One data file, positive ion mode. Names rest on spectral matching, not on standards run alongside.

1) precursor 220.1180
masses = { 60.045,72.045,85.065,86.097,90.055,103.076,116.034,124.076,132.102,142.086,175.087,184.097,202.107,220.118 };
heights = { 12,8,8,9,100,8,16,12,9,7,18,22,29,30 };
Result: Fragments: 202.107 C9H16NO4+, 184.097 C9H14NO3+, 90.055 C3H8NO2+. [M+H]+ of pantothenic acid (C9H17NO5); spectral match. CC(C)(CO)C(O)C(=O)NCCC(=O)O. Belongs to Organooxygen compounds. RT = 31 s

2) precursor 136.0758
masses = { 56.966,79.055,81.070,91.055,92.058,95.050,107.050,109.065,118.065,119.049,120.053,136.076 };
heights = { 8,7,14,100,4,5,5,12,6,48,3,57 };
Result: Assigned ions: 119.049 C8H7O+, 109.065 C7H9O+, 91.055 C7H7+, 81.070 C6H9+. Ion formula C8H10NO+; adduct and structure open. Estimated probability 1.00. RT = 32 s

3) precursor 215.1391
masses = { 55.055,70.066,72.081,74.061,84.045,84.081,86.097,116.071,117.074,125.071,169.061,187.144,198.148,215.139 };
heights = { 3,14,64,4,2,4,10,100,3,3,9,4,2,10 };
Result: [M+H]+, C10H18N2O3, CC(C)C(N)C(=O)N1CCCC1C(=O)O, Valylproline [level 2]. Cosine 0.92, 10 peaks. RT = 33 s

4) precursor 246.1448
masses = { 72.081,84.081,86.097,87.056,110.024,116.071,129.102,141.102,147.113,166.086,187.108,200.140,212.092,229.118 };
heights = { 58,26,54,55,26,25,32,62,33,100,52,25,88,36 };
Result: Fragment formulas: 166.086 C9H12NO2+, 141.102 C7H13N2O+, 72.081 C4H10N+. Likely formula C10H19N3O4 ([M+H]+, ion C10H20N3O4+). Class: Carboxylic acids and derivatives. Estimated probability 0.99. RT = 33 s

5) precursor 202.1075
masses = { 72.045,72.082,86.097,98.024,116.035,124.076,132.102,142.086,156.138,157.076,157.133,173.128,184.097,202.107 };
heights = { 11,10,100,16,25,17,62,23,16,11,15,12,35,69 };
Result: Main product ions: 184.097 C9H14NO3+, 142.086 C7H12NO2+, 132.102 C6H14NO2+, 124.076 C7H10NO+, 116.035 C4H6NO3+, 86.097 C5H12N+. Ion formula C9H16NO4+; adduct and structure open. Estimated probability 0.99. RT = 34 s

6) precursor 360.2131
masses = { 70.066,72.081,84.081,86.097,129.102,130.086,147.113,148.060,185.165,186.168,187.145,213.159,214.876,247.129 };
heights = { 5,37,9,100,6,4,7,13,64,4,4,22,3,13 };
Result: Likely formula C16H29N3O6 ([M+H]+, ion C16H30N3O6+). Class: Polypeptides. Estimated probability 0.96. RT = 34 s.
Ranked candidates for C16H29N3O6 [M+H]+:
  Ile-Val-Glu, CCC(C)C(N)C(=O)NC(C(=O)NC(CCC(=O)O)C(=O)O)C(C)C (0.48)
  Leu-Val-Glu, CC(C)CC(N)C(=O)NC(C(=O)NC(CCC(=O)O)C(=O)O)C(C)C (0.06)
  Val-Ile-Glu, CCC(C)C(NC(=O)C(N)C(C)C)C(=O)NC(CCC(=O)O)C(=O)O (0.04)
  not listed (0.42)

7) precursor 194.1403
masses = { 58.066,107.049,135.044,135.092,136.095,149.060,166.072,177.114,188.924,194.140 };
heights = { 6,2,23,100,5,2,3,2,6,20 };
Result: Fragment formulas: 135.092 C8H11N2+, 58.066 C3H8N+. Likely formula C9H15N5 ([M+H]+, ion C9H16N5+). Estimated probability 0.91. RT = 34 s

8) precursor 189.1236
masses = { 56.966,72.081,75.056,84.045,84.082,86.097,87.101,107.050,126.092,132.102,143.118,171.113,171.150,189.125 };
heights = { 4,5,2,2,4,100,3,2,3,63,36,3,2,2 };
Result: Peaks explained: 143.118 C7H15N2O+, 132.102 C6H14NO2+, 86.097 C5H12N+. Likely formula C8H16N2O3 ([M+H]+, ion C8H17N2O3+). Class: Carboxylic acids and derivatives. Estimated probability 0.96. RT = 34 s.
Ranked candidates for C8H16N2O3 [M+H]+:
  Gly-Ile, CCC(C)C(NC(=O)CN)C(=O)O (0.15)
  Gly-Leu, CC(C)CC(NC(=O)CN)C(=O)O (0.12)
  not listed (0.73)

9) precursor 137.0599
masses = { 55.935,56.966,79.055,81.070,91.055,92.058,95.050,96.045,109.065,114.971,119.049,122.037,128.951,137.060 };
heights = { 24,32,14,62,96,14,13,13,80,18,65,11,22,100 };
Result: Fragments: 109.065 C7H9O+, 91.055 C7H7+. Ion formula C8H9O2+; adduct and structure open. Estimated probability 1.00. RT = 37 s

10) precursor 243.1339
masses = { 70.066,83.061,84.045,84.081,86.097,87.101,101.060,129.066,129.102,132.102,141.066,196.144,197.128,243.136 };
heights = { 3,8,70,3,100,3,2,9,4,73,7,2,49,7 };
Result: Peaks explained: 132.102 C6H14NO2+, 86.097 C5H12N+. Ion formula C11H19N2O4+; adduct and structure open. Class: Carboxylic acids and derivatives. Estimated probability 1.00. RT = 38 s

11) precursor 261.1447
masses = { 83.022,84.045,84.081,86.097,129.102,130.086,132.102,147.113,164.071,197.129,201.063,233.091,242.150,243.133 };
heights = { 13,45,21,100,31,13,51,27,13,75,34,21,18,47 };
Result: Peaks explained: 197.129 C10H17N2O2+, 132.102 C6H14NO2+, 86.097 C5H12N+. Likely formula C11H20N2O5 ([M+H]+, ion C11H21N2O5+). Class: Carboxylic acids and derivatives. Estimated probability 0.95. RT = 39 s.
Ranked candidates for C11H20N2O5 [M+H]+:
  Glu-Leu, CC(C)CC(NC(=O)C(N)CCC(=O)O)C(=O)O (0.18)
  glutamylisoleucine, CCC(C)C(NC(=O)C(N)CCC(=O)O)C(=O)O (0.10)
  not listed (0.72)

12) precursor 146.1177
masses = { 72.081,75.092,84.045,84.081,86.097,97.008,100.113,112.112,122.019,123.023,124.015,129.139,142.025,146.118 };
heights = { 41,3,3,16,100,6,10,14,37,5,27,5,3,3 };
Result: Fragment formulas: 86.097 C5H12N+, 72.081 C4H10N+. Ion formula C7H16NO2+; adduct and structure open. Class: Carboxylic acids and derivatives. Estimated probability 1.00. RT = 44 s

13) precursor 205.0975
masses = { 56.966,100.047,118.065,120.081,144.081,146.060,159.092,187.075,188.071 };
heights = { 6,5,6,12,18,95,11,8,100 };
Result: Fragments: 188.071 C11H10NO2+, 146.060 C9H8NO+, 144.081 C10H10N+. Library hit: Tryptophan; C11H12N2O2; [M+H]+; NC(Cc1c[nH]c2ccccc12)C(=O)O. Ambiguous: O=C(O)CNCc1c[nH]c2ccccc12 fits too. Compound class: Organoheterocyclic compounds > Indoles and derivatives. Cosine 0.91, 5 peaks. RT = 46 s

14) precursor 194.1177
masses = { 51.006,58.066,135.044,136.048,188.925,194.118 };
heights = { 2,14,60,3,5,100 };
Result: Peaks explained: 135.044 C8H7O2+, 58.066 C3H8N+. Likely formula C11H15NO2 ([M+H]+, ion C11H16NO2+). Estimated probability 0.91. RT = 67 s.
Ranked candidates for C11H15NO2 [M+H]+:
  1,3-Benzodioxolylbutanamine, CCC(N)Cc1ccc2c(c1)OCO2 (0.10)
  CNC(C)Cc1cccc(C(=O)O)c1 (in silico) (0.05)
  3-[[ethyl(methyl)amino]methyl]benzoic acid, CCN(C)Cc1cccc(C(=O)O)c1 (0.03)
  not listed (0.82)

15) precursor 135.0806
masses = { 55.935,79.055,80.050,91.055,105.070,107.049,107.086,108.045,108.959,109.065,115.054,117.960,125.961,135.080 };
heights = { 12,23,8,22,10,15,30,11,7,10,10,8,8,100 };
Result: Fragment formulas: 107.086 C8H11+, 79.055 C6H7+. Ion formula C9H11O+; adduct and structure open. Estimated probability 1.00. RT = 69 s

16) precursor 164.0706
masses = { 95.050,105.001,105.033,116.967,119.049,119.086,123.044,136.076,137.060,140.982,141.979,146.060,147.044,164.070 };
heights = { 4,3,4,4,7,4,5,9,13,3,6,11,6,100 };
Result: Ion formula C9H10NO2+; adduct and structure open. Estimated probability 0.99. RT = 71 s

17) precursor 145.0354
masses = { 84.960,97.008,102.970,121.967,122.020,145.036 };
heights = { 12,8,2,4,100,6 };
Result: Unknown. RT = 87 s

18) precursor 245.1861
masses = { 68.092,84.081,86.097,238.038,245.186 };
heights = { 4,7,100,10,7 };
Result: Assigned ions: 86.097 C5H12N+, 84.081 C5H10N+. Likely formula C12H24N2O3 ([M+H]+, ion C12H25N2O3+). Class: Carboxylic acids and derivatives. Estimated probability 0.91. RT = 91 s.
Ranked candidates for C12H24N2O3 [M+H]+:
  H-Leu-Ile-OH, CCC(C)C(NC(=O)C(N)CC(C)C)C(=O)O (0.08)
  Leucylleucine, CC(C)CC(N)C(=O)NC(CC(C)C)C(=O)O (0.05)
  CCC(C)C(NC(=O)C(N)C(C)(C)C)C(=O)O (0.04)
  CCN(CC)CCC(=O)NC(C(=O)O)C(C)C (in silico) (0.03)
  not listed (0.80)

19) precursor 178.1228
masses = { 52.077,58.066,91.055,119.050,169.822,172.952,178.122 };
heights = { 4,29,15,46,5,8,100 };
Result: Fragments: 119.050 C8H7O+, 91.055 C7H7+, 58.066 C3H8N+. Ion formula C11H16NO+; adduct and structure open. Estimated probability 1.00. RT = 119 s.
Ranked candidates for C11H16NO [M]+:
  (3-formylphenyl)methyl-trimethylazanium, C[N+](C)(C)Cc1cccc(C=O)c1 (0.34)
  (2-formylphenyl)methyl-trimethylazanium, C[N+](C)(C)Cc1ccccc1C=O (0.27)
  trimethyl(phenacyl)azanium, C[N+](C)(C)CC(=O)c1ccccc1 (0.16)
  (4-formylphenyl)methyl-trimethylazanium, C[N+](C)(C)Cc1ccc(C=O)cc1 (0.04)
  not listed (0.19)

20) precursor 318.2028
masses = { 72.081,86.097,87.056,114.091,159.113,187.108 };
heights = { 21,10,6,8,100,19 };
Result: Fragments: 187.108 C8H15N2O3+, 159.113 C7H15N2O2+, 72.081 C4H10N+. Likely formula C14H27N3O5 ([M+H]+, ion C14H28N3O5+). Estimated probability 1.00. RT = 121 s.
Ranked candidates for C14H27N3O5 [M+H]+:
  Ser-Val-Leu, CC(C)CC(NC(=O)C(NC(=O)C(N)CO)C(C)C)C(=O)O (0.15)
  Ser-Val-Ile, CCC(C)C(NC(=O)C(NC(=O)C(N)CO)C(C)C)C(=O)O (0.12)
  not listed (0.73)

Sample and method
Organism or sample type: Rattus norvegicus
Mass spectrometer: Q Exactive
Method: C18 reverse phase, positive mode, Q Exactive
Material: feces
Treatment: control diet
Extract: methanol-water methanol-water (1:1)
Latitude and longitude as deposited: 42.06 N, 87.67 W
Time: time point 2
Strain: Sprague Dawley
Study: ONR Primary - Stool and Plasma
Repository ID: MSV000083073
